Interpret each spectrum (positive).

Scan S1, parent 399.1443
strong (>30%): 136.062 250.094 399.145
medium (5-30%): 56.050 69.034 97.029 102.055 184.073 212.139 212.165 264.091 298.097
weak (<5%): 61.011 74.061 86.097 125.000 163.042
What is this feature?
Fragment formulas: 298.097 C11H16N5O3S+, 250.094 C10H12N5O3+, 136.062 C5H6N5+, 102.055 C4H8NO2+, 97.029 C5H5O2+, 56.050 C3H6N+. C15H23N6O5S, seen as [M]+. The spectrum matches S-adenosyl-L-methionine, C[S+](CCC(N)C(=O)O)CC1OC(n2cnc3c(N)ncnc32)C(O)C1O (MSI level 2). Retention 12.1 min.

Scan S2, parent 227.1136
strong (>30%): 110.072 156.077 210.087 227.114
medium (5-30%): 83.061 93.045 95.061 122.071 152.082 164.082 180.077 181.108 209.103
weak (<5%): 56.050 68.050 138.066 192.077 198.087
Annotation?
Assigned ions: 210.087 C9H12N3O3+, 181.108 C8H13N4O+, 180.077 C8H10N3O2+, 156.077 C6H10N3O2+, 110.072 C5H8N3+, 83.061 C4H7N2+. Neutral formula C9H14N4O3 ([M+H]+); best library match Carnosine, SMILES NCCC(O)=NC(Cc1cnc[nH]1)C(=O)O. Retention 11.9 min.

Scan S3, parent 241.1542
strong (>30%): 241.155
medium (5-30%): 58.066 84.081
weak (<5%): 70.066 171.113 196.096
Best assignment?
Composition C12H21N2O3+; not identified further. Retention 6.4 min.
Chance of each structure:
0.30 N,N-dimethyl-prolyl-proline, C[N+]1(C)CCCC1C(=O)N1CCCC1C(=O)O as [M]+
0.03 CN(C)CCC=CC(=O)N1CCCC1C(=O)O as [M+H]+ (in silico)
0.67 other

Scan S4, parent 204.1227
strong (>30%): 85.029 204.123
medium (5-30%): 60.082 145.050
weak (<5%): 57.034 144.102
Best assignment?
Neutral losses: C3H9N (trimethylamine) to 145.050, C2H4O2 (acetic acid) to 144.102. Diagnostic: 85.029 acylcarnitine marker, 60.082 protonated trimethylamine. Acetylcarnitine, C9H17NO4, [M+H]+, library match (level 2). SMILES CC(=O)OC(CC(=O)[O-])C[N+](C)(C)C. Retention 7.4 min.

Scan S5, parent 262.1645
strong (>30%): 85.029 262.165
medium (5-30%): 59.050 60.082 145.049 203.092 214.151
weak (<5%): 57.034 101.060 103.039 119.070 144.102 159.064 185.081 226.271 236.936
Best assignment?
CAR 5:0;O, C12H23NO5, [M+H]+; acylcarnitine by its class-specific fragments. Retention 7.0 min.

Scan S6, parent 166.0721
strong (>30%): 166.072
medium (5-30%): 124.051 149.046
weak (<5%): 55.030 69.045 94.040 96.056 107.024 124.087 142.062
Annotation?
Neutral losses: H3N (ammonia) to 149.046. [M+H]+ of 7-MeG (C6H7N5O); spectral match. Cn1cnc2[nH]c(=N)nc(O)c21. Retention 6.2 min.

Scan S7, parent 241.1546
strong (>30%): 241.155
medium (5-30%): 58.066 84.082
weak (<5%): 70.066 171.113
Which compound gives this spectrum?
Composition C12H21N2O3+; not identified further. Retention 8.4 min.

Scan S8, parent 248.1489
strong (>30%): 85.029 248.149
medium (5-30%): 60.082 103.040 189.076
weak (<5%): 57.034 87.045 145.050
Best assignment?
C11H21NO5, seen as [M+H]+: CAR 4:0;O. Retention 7.8 min.

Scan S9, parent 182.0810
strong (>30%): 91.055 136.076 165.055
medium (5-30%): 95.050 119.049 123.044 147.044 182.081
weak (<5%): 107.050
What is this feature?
Neutral formula C9H11NO3 ([M+H]+); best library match Tyrosine, SMILES NC(Cc1ccc(O)cc1)C(=O)O. Retention 9.2 min.

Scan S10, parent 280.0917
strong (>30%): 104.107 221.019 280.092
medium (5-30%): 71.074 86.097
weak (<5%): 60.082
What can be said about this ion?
Glycero-3-phosphocholine, C[N+](C)(C)CCOP(=O)([O-])OCC(O)CO; C8H20NO6P, [M+Na]+. No standard was run. Retention 10.7 min.
Chance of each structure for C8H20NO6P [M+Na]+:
0.98 Glycero-3-phosphocholine, C[N+](C)(C)CCOP(=O)([O-])OCC(O)CO
0.02 other

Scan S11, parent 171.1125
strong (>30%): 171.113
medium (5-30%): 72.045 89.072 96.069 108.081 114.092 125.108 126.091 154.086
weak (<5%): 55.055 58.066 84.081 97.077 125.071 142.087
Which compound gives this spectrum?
Composition C8H15N2O2+; not identified further. Retention 6.5 min.

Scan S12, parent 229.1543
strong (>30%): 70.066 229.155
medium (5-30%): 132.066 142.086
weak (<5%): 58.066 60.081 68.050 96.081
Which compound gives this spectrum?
Assigned ions: 142.086 C7H12NO2+, 132.066 C5H10NO3+, 96.081 C6H10N+, 70.066 C4H8N+, 60.081 C3H10N+, 58.066 C3H8N+. Composition C11H21N2O3+; not identified further. Retention 9.4 min.
Chance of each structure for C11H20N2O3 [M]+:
0.30 Tmap, CC(C(=O)N1CCCC1C(=O)[O-])[N+](C)(C)C
0.70 other

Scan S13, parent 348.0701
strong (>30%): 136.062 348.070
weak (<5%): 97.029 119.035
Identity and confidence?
Characteristic ions: 136.062 protonated adenine. Neutral formula C10H14N5O7P ([M+H]+); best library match adenosine 5'-monophosphate, SMILES Nc1ncnc2c1ncn2C1OC(COP(=O)(O)O)C(O)C1O. Ambiguous: 3'-AMP (Nc1ncnc2c1ncn2C1OC(CO)C(OP(=O)(O)O)C1O) fits too. Retention 10.5 min.

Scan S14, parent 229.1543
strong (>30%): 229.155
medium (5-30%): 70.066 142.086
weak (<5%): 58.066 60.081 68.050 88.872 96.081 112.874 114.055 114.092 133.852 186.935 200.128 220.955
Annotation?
Composition C11H21N2O3+; not identified further. Retention 6.6 min.
Chance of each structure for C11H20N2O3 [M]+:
0.30 Tmap, CC(C(=O)N1CCCC1C(=O)[O-])[N+](C)(C)C
0.70 other

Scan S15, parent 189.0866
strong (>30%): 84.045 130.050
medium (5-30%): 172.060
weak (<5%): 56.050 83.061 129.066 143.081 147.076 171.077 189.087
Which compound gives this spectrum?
Putatively Aceglutamide (C7H12N2O4, [M+H]+): CC(=O)NC(CCC(N)=O)C(=O)O. Retention 7.7 min.

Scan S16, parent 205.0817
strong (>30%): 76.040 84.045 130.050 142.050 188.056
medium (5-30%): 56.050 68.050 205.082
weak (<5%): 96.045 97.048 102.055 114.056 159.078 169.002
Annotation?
Glutamylglycine, C7H12N2O5, [M+H]+, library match (level 2). SMILES NC(CCC(=O)NCC(=O)O)C(=O)O. Retention 12.2 min.

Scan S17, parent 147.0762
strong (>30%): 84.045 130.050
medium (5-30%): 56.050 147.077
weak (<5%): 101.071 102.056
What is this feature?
Level 2: Glutamine | C5H10N2O3 | [M+H]+ | N=C(O)CCC(N)C(=O)O. Retention 11.3 min.

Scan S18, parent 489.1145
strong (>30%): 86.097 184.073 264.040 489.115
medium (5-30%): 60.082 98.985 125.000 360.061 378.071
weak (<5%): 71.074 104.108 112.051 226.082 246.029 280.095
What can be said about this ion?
Citicoline, C14H27N4O11P2, [M]+, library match (level 2). SMILES C[N+](C)(C)CCOP(=O)(O)OP(=O)(O)OCC1OC(n2ccc(N)nc2=O)C(O)C1O. Retention 12.2 min.

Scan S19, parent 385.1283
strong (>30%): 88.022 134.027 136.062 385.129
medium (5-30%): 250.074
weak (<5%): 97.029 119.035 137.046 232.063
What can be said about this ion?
S-adenosylhomocysteine, C14H20N6O5S, [M+H]+, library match (level 2). SMILES Nc1ncnc2c1ncn2C1OC(CSCCC(N)C(=O)O)C(O)C1O. Retention 9.9 min.

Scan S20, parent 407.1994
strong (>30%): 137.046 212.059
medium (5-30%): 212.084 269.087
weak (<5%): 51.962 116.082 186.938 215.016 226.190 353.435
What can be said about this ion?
No annotation. Retention 7.8 min.

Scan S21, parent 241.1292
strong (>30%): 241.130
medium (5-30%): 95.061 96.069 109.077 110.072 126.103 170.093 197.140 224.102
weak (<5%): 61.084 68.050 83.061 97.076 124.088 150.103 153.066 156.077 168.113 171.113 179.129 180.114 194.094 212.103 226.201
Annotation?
Putatively Anserine (C10H16N4O3, [M+H]+): Cn1cncc1CC(NC(=O)CCN)C(=O)O. Retention 10.5 min.

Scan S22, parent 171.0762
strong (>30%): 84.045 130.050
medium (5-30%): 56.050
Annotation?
Composition C7H11N2O3+; not identified further. Retention 11.3 min.

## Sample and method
Organism or sample type: Mus musculus
Instrument: Thermo Q Exactive HF hybrid Orbitrap
Study design: Neonatal mice were made hyperglycemic with streptozotocin to model phase I retinopathy of prematurity, and retinas at postnatal day 10 were compared with vehicle-injected controls. The study asks how hyperglycemia changes retinal amino acid and metabolite profiles.
This injection: health: hyperglycemia-associated retinopathy (phase I ROP model); method: HILIC; SeQuant ZIC-pHILIC (150 x 2.1mm, 5um); treatment: streptozotocin 50 mg/kg/day i.p. P1-P9; extract: 80% methanol; time: postnatal day 10; strain: C57BL/6J; material: Retina
Data set: Postnatal hyperglycemia alters amino acid profile in retinas
